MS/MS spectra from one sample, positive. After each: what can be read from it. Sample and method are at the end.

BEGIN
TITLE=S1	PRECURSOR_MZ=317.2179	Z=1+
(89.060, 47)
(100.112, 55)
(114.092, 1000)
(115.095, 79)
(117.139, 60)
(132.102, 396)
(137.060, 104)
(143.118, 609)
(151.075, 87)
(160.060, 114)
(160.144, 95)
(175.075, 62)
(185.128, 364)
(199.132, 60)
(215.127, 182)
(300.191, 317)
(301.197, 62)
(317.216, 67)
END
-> Ion formula probably C14H29N4O4+. Eluted at 137 s.
Annotated peaks: 317.216 C14H29N4O4+ precursor; 300.191 C14H26N3O4+ (NH3 lost); 215.127 C11H19O4+; 185.128 C9H17N2O2+; 160.144 C7H18N3O+; 160.060 C6H10NO4+; 151.075 C9H11O2+; 143.118 C7H15N2O+; 137.060 C8H9O2+; 132.102 C6H14NO2+; 117.139 C6H17N2+; 114.092 C6H12NO+; 100.112 C6H14N+

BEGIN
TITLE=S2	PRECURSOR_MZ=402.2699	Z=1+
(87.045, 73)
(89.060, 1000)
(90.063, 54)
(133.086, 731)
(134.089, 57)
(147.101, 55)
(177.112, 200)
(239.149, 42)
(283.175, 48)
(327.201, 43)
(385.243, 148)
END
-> Likely formula C17H36O9 ([M+NH4]+, ion C17H40NO9+). Eluted at 133 s.
Chance of each structure for C17H36O9 [M+NH4]+: COCCOCCOCCOCCOCCOCCOCCOCCO (0.23); OCCOCCOCCOCCCOCCOCCOCCOCCO (in silico) (0.06); OCCOCCOCCCOCCOCCOCCOCCOCCO (in silico) (0.03); something else (0.68)
Annotated peaks: 385.243 C17H37O9+ (NH3 lost); 327.201 C14H31O8+ (C3H9NO lost); 283.175 C12H27O7+; 239.149 C10H23O6+; 147.101 C7H15O3+; 89.060 C4H9O2+; 87.045 C4H7O2+

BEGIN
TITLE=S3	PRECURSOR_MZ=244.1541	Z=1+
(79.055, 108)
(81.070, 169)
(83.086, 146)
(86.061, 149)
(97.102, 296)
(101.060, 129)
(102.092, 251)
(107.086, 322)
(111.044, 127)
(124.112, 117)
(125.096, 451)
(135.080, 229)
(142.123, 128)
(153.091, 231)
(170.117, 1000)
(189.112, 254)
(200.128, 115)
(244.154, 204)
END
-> Ion formula C12H22NO4+; adduct and structure open. Eluted at 131 s.
Annotated peaks: 244.154 C12H22NO4+ precursor; 200.128 C10H18NO3+ (C2H4O lost); 189.112 C9H17O4+ (C3H5N lost); 170.117 C9H16NO2+ (C3H6O2 lost); 153.091 C9H13O2+ (C3H9NO2 lost); 142.123 C8H16NO+; 135.080 C9H11O+; 125.096 C8H13O+; 124.112 C8H14N+; 111.044 C6H7O2+; 107.086 C8H11+; 102.092 C5H12NO+; 101.060 C5H9O2+; 97.102 C7H13+; 86.061 C4H8NO+; 83.086 C6H11+; 81.070 C6H9+; 79.055 C6H7+

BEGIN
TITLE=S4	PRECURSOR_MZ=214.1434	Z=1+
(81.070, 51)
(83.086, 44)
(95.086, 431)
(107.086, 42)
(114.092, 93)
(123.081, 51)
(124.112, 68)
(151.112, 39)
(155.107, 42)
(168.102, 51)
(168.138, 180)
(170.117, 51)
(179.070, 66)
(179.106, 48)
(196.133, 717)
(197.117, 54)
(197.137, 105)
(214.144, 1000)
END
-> Ion formula C11H20NO3+; adduct and structure open. Eluted at 130 s.
Annotated peaks: 214.144 C11H20NO3+ precursor; 197.117 C11H17O3+ (NH3 lost); 196.133 C11H18NO2+ (H2O lost); 179.106 C11H15O2+ (H2O + NH3 lost); 170.117 C9H16NO2+ (C2H4O lost); 168.138 C10H18NO+ (CH2O2 lost); 168.102 C9H14NO2+ (C2H6O lost); 155.107 C9H15O2+ (C2H5NO lost); 151.112 C10H15O+ (CH5NO2 lost); 124.112 C8H14N+ (C3H6O3 lost); 123.081 C8H11O+ (C3H9NO2 lost); 114.092 C6H12NO+; 107.086 C8H11+; 95.086 C7H11+; 83.086 C6H11+; 81.070 C6H9+

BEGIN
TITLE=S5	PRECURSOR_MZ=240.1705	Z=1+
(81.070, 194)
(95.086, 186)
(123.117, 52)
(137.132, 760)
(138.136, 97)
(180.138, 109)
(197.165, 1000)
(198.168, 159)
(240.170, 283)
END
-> Likely formula C12H21N3O2 ([M+H]+, ion C12H22N3O2+). Eluted at 137 s.
Chance of each structure: (5-isocyanato-1,3,3-trimethylcyclohexyl)methylurea, CC1(C)CC(N=C=O)CC(C)(CNC(N)=O)C1 as [M+H]+ (0.18); [3-(isocyanatomethyl)-3,5,5-trimethylcyclohexyl]urea, CC1(C)CC(NC(N)=O)CC(C)(CN=C=O)C1 as [M+H]+ (0.05); Isophorone diisocyanate, CC1(C)CC(N=C=O)CC(C)(CN=C=O)C1 as [M+NH4]+ (0.04); something else (0.73)
Annotated peaks: 240.170 C12H22N3O2+ precursor; 197.165 C11H21N2O+ (HNCO lost); 180.138 C11H18NO+ (CH4N2O lost); 137.132 C10H17+; 123.117 C9H15+; 95.086 C7H11+; 81.070 C6H9+

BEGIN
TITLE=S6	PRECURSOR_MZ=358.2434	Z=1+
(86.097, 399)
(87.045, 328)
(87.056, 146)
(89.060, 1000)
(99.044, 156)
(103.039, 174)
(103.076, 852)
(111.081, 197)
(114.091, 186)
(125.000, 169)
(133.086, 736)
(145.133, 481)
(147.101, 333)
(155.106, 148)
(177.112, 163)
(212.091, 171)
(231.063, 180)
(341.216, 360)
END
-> Ion formula C15H36NO8+; adduct and structure open. Eluted at 136 s.
Annotated peaks: 155.106 C9H15O2+; 147.101 C7H15O3+; 111.081 C7H11O+; 103.076 C5H11O2+; 103.039 C4H7O3+; 99.044 C5H7O2+; 89.060 C4H9O2+; 87.045 C4H7O2+

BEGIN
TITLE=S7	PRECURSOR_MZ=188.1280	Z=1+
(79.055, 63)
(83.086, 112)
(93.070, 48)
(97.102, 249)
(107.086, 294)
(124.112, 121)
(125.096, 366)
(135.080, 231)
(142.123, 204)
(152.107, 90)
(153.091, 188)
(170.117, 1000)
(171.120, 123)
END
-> Ion formula C9H18NO3+; adduct and structure open. Eluted at 132 s.
Annotated peaks: 170.117 C9H16NO2+ (H2O lost); 153.091 C9H13O2+ (H2O + NH3 lost); 152.107 C9H14NO+ (2 H2O lost); 142.123 C8H16NO+ (CH2O2 lost); 135.080 C9H11O+ (2 H2O + NH3 lost); 125.096 C8H13O+ (CH5NO2 lost); 124.112 C8H14N+ (CH2O2 + H2O lost); 107.086 C8H11+ (CH7NO3 lost); 97.102 C7H13+ (C2H5NO3 lost); 93.070 C7H9+ (C2H9NO3 lost); 83.086 C6H11+; 79.055 C6H7+

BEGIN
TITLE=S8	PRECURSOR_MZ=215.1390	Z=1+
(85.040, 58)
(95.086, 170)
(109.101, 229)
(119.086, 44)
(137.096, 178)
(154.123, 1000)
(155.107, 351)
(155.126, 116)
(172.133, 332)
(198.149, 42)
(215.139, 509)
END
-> Likely formula C10H18N2O3 ([M+H]+, ion C10H19N2O3+). Eluted at 135 s.
Chance of each structure for C10H18N2O3 [M+H]+: Dethiobiotin, CC1NC(=O)NC1CCCCCC(=O)O (0.39); 2-[1-[(carbamoylamino)methyl]cyclohexyl]acetic acid, NC(=O)NCC1(CC(=O)O)CCCCC1 (0.04); something else (0.57)
Annotated peaks: 215.139 C10H19N2O3+ precursor; 172.133 C9H18NO2+ (HNCO lost); 155.107 C9H15O2+ (CH4N2O lost); 154.123 C9H16NO+ (CH3NO2 lost); 137.096 C9H13O+ (CH6N2O2 lost); 119.086 C9H11+ (CH8N2O3 lost); 109.101 C8H13+; 95.086 C7H11+; 85.040 C3H5N2O+

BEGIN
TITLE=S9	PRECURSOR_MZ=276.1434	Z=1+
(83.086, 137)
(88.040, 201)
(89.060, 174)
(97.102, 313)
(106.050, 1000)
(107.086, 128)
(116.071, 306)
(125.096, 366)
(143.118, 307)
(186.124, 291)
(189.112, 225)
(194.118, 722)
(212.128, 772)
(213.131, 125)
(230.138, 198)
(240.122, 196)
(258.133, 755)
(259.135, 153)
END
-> Likely formula C12H21NO6 ([M+H]+, ion C12H22NO6+). Eluted at 129 s.
Chance of each structure for C12H21NO6 [M+H]+: O=C(O)CCCCCCCC(=O)NC(CO)C(=O)O (in silico) (0.16); something else (0.84)
Annotated peaks: 258.133 C12H20NO5+ (H2O lost); 230.138 C11H20NO4+ (CH2O2 lost); 212.128 C11H18NO3+ (CH2O2 + H2O lost); 194.118 C11H16NO2+ (CH6O4 lost); 189.112 C9H17O4+ (C3H5NO2 lost); 125.096 C8H13O+; 116.071 C5H10NO2+; 107.086 C8H11+; 106.050 C3H8NO3+; 97.102 C7H13+; 89.060 C4H9O2+; 88.040 C3H6NO2+; 83.086 C6H11+

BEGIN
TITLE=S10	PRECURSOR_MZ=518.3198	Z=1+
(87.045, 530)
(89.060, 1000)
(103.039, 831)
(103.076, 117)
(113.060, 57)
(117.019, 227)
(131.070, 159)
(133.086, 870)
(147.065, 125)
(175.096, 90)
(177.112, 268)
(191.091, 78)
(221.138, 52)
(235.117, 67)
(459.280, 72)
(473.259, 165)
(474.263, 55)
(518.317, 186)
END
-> Likely formula C22H44O12 ([M+NH4]+, ion C22H48NO12+). Likely class: Carboxylic acids and derivatives. Eluted at 136 s.
Chance of each structure for C22H44O12 [M+NH4]+: CCOC(=O)COCCOCCOCCOCCOCCOCCOCCOCCOCCO (in silico) (0.20); COC(=O)CCOCCOCCOCCOCCOCCOCCOCCOCCOCCO (0.03); something else (0.77)
Annotated peaks: 518.317 C22H48NO12+ precursor; 473.259 C20H41O12+ (C2H7N lost); 459.280 C20H43O11+ (C2H5NO lost); 221.138 C10H21O5+; 191.091 C8H15O5+; 175.096 C8H15O4+; 147.065 C6H11O4+; 117.019 C4H5O4+; 113.060 C6H9O2+; 103.076 C5H11O2+; 103.039 C4H7O3+; 89.060 C4H9O2+; 87.045 C4H7O2+

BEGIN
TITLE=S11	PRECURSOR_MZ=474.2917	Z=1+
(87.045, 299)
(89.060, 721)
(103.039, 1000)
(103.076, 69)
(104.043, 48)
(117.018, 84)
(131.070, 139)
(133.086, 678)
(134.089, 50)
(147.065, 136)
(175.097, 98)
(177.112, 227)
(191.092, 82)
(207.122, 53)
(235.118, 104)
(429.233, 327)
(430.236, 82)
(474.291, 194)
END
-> Likely formula C20H40O11 ([M+NH4]+, ion C20H44NO11+). Eluted at 131 s.
Chance of each structure for C20H40O11 [M+NH4]+: CCOC(=O)COCCOCCOCCOCCOCCOCCOCCOCCO (in silico) (0.19); something else (0.81)
Annotated peaks: 474.291 C20H44NO11+ precursor; 429.233 C18H37O11+ (C2H7N lost); 235.118 C10H19O6+; 207.122 C9H19O5+; 191.092 C8H15O5+; 175.097 C8H15O4+; 147.065 C6H11O4+; 117.018 C4H5O4+; 103.076 C5H11O2+; 103.039 C4H7O3+; 89.060 C4H9O2+; 87.045 C4H7O2+

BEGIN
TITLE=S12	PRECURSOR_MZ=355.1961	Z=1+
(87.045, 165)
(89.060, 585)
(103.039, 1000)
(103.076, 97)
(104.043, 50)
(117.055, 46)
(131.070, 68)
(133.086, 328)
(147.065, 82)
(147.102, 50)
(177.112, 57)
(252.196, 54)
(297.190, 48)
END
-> Likely formula C15H30O9 ([M+H]+, ion C15H31O9+). Eluted at 128 s.
Annotated peaks: 297.190 C13H29O7+ (C2H2O2 lost); 147.102 C7H15O3+; 147.065 C6H11O4+; 117.055 C5H9O3+; 103.076 C5H11O2+; 103.039 C4H7O3+; 89.060 C4H9O2+; 87.045 C4H7O2+

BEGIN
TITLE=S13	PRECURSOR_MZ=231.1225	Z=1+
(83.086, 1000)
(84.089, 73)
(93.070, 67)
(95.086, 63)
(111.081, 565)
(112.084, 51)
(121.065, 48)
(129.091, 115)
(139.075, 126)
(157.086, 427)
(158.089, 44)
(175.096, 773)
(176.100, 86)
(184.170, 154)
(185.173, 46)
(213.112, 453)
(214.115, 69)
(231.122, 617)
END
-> Ion formula probably C11H19O5+. Eluted at 138 s.
Annotated peaks: 231.122 C11H19O5+ precursor; 213.112 C11H17O4+ (H2O lost); 175.096 C8H15O4+ (C3H4O lost); 157.086 C8H13O3+ (C3H6O2 lost); 139.075 C8H11O2+ (C3H8O3 lost); 129.091 C7H13O2+; 121.065 C8H9O+; 111.081 C7H11O+; 95.086 C7H11+; 93.070 C7H9+; 83.086 C6H11+

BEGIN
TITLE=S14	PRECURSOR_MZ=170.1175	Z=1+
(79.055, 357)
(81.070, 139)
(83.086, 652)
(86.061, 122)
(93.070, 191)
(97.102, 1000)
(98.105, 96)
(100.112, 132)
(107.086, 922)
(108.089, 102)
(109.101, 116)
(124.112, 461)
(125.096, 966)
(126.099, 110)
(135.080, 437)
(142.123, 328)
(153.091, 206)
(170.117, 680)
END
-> Ion formula C9H16NO2+; adduct and structure open. Eluted at 131 s.
Annotated peaks: 170.117 C9H16NO2+ precursor; 153.091 C9H13O2+ (NH3 lost); 142.123 C8H16NO+ (CO lost); 135.080 C9H11O+ (H2O + NH3 lost); 125.096 C8H13O+ (CH3NO lost); 124.112 C8H14N+ (CH2O2 lost); 109.101 C8H13+ (CH3NO2 lost); 107.086 C8H11+ (CH5NO2 lost); 100.112 C6H14N+ (C3H2O2 lost); 97.102 C7H13+ (C2H3NO2 lost); 93.070 C7H9+ (C2H7NO2 lost); 86.061 C4H8NO+ (C5H8O lost); 83.086 C6H11+ (C3H5NO2 lost); 81.070 C6H9+ (C3H7NO2 lost); 79.055 C6H7+ (C3H9NO2 lost)

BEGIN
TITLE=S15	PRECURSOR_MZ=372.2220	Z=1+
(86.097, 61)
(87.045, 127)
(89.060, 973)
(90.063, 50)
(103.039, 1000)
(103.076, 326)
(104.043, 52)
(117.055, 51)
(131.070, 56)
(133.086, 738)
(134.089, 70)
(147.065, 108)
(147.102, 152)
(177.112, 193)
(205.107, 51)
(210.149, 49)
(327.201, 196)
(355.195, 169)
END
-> Likely formula C15H30O9 ([M+NH4]+, ion C15H34NO9+). Likely class: Carboxylic acids and derivatives. Eluted at 130 s.
Chance of each structure for C15H30O9 [M+NH4]+: O=C(O)CCOCCOCCOCCOCCOCCOCCO (0.43); COC(=O)COCCOCCOCCOCCOCCOCCO (0.09); something else (0.48)
Annotated peaks: 327.201 C14H31O8+ (CH3NO lost); 210.149 C12H20NO2+; 147.102 C7H15O3+; 147.065 C6H11O4+; 117.055 C5H9O3+; 103.076 C5H11O2+; 103.039 C4H7O3+; 89.060 C4H9O2+; 87.045 C4H7O2+

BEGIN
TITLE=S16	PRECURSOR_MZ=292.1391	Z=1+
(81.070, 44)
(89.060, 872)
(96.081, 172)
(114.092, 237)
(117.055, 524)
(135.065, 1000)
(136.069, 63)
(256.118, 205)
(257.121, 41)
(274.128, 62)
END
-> Ion formula C12H22NO7+; adduct and structure open. Eluted at 132 s.
Annotated peaks: 256.118 C12H18NO5+ (2 H2O lost); 135.065 C5H11O4+; 117.055 C5H9O3+; 114.092 C6H12NO+; 96.081 C6H10N+; 89.060 C4H9O2+; 81.070 C6H9+

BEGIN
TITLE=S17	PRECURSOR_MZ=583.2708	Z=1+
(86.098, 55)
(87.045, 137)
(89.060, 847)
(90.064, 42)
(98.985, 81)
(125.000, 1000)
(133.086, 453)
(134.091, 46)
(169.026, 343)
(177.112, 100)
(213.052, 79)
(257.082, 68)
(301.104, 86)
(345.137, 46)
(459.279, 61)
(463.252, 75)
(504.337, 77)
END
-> Likely formula C22H47O15P ([M+H]+, ion C22H48O15P+). Likely class: Organic phosphoric acids and derivatives. Eluted at 125 s.
Chance of each structure for C22H47O15P [M+H]+: O=P(O)(O)OCCOCCOCCOCCOCCOCCOCCOCCOCCOCCOCCO (in silico) (0.20); something else (0.80)
Annotated peaks: 301.104 C10H22O8P+; 257.082 C15H13O4+; 213.052 C6H14O6P+; 169.026 C4H10O5P+; 125.000 C2H6O4P+; 98.985 H4O4P+; 89.060 C4H9O2+; 87.045 C4H7O2+

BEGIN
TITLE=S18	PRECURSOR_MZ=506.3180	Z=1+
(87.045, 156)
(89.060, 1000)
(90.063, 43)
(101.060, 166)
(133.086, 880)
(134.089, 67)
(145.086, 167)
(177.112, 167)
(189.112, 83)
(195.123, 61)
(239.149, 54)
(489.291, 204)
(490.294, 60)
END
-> Level 3: related to the [M+NH4]+ ion of undecaethylene glycol, OCCOCCOCCOCCOCCOCCOCCOCCOCCOCCOCCO, with -CH2 (-14.0157 Da). Formula C21H44O12, [M+NH4]+. Treat the relationship as a lead only. Eluted at 129 s.
Annotated peaks: 489.291 C21H45O12+ (NH3 lost); 89.060 C4H9O2+; 87.045 C4H7O2+

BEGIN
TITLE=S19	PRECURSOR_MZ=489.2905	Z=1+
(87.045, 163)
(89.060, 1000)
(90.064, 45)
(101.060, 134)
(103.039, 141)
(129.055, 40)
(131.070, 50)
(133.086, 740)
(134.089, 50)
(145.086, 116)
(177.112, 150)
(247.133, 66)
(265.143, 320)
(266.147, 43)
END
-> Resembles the [M+H]+ spectrum of undecaethylene glycol (OCCOCCOCCOCCOCCOCCOCCOCCOCCOCCOCCO, m/z 503.3062); the precursor differs by -CH2. Ion C21H45O12+, neutral C21H44O12. The scaffold is a hypothesis. Co-elutes with S18, which gives this ion as a fragment: possibly formed in the source. Eluted at 129 s.
Annotated peaks: 89.060 C4H9O2+; 87.045 C4H7O2+

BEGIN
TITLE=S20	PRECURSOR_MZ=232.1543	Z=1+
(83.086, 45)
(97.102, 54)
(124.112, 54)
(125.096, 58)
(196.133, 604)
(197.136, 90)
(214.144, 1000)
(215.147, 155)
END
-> Ion formula C11H22NO4+; adduct and structure open. Eluted at 130 s.
Annotated peaks: 214.144 C11H20NO3+ (H2O lost); 196.133 C11H18NO2+ (2 H2O lost); 125.096 C8H13O+; 124.112 C8H14N+; 97.102 C7H13+; 83.086 C6H11+

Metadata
Listed for the study as a whole: Homo sapiens, environmental samples
MS platform: Orbitrap (Q-Exactive)
Preparation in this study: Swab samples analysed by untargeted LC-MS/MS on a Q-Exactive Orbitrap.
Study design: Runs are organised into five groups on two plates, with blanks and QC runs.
Material: swab
Repository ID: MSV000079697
